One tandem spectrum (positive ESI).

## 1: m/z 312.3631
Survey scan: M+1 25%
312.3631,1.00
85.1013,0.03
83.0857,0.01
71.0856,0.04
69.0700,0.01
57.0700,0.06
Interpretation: Tentative composition C21H46N+. Class: Organonitrogen compounds. Retention time: 406 s. CE 30.
Peaks: 57.0700 = C4H9+; 69.0700 = C5H9+; 71.0856 = C5H11+; 83.0857 = C6H11+; 85.1013 = C6H13+; 312.3631 = C21H46N+ (precursor)

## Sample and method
Organism or sample type: Staphylococcus xylosus
Mass spectrometer: Thermo Orbitrap Exploris 120
Material: sterilized milk culture
Group: psychrophile
Treatment: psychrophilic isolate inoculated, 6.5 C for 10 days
Strain: isolate E63
Method: positive ion mode
Sample: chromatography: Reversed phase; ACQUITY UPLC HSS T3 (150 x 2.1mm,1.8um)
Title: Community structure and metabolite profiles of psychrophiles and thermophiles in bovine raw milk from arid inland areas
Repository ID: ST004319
